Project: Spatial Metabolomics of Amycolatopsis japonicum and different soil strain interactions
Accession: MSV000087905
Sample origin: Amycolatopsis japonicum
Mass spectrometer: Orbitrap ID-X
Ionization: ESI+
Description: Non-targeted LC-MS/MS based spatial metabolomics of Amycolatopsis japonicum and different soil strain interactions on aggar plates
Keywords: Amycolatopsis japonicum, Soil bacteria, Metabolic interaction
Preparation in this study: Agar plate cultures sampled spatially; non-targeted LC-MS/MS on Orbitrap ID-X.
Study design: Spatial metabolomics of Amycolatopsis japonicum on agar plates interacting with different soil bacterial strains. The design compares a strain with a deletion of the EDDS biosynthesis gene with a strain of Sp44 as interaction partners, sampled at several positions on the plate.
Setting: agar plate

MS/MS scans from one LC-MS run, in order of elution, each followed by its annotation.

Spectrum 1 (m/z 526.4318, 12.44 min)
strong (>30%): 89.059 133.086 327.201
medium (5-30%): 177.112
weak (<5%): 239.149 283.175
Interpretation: C27H60NO8+; most likely C27H56O8 as [M+NH4]+. No structure assigned.
Candidates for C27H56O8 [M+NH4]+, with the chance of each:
CCCCCCCCCCCCCOCCOCCOCCOCCOCCOCCOCCO: 0.19
CCCCCCCCCCCC(C)OCCOCCOCCOCCOCCOCCOCCO (in silico): 0.10
none of these: 0.71

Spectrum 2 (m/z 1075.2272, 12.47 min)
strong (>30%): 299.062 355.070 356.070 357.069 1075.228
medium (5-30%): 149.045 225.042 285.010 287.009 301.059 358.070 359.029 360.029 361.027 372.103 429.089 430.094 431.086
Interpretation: Unassigned.

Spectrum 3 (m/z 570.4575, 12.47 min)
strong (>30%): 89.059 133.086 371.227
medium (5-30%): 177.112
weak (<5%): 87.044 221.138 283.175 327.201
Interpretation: C29H64NO9+; most likely C29H60O9 as [M+NH4]+. No structure assigned. Likely class: Organooxygen compounds.
Candidates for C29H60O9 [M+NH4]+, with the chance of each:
CCCCCCCCCCCC(C)OCCOCCOCCOCCOCCOCCOCCOCCO: 0.26
CCCCCCCCCCCCCOCCOCCOCCOCCOCCOCCOCCOCCO: 0.14
CCCCCCCCCCC(CC)OCCOCCOCCOCCOCCOCCOCCOCCO (in silico): 0.04
CCCCCCC(CCCCCC)OCCOCCOCCOCCOCCOCCOCCOCCO (in silico): 0.03
none of these: 0.53

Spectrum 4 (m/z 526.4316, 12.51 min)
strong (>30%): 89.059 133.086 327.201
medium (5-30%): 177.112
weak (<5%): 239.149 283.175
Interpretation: C27H60NO8+; most likely C27H56O8 as [M+NH4]+. No structure assigned. Likely class: Organooxygen compounds.
Candidates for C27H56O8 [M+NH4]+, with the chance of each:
CCCCCCCCCCCCCOCCOCCOCCOCCOCCOCCOCCO: 0.19
CCCCCCCCCCCC(C)OCCOCCOCCOCCOCCOCCOCCO (in silico): 0.10
none of these: 0.71

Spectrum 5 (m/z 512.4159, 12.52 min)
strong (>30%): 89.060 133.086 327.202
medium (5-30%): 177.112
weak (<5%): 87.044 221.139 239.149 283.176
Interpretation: C26H58NO8+; most likely C26H54O8 as [M+NH4]+. No structure assigned.
Candidates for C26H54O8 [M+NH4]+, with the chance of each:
Dodecylheptaglycol, CCCCCCCCCCCCOCCOCCOCCOCCOCCOCCOCCO: 0.30
CCCCCCCCCCC(C)OCCOCCOCCOCCOCCOCCOCCO (in silico): 0.05
none of these: 0.65
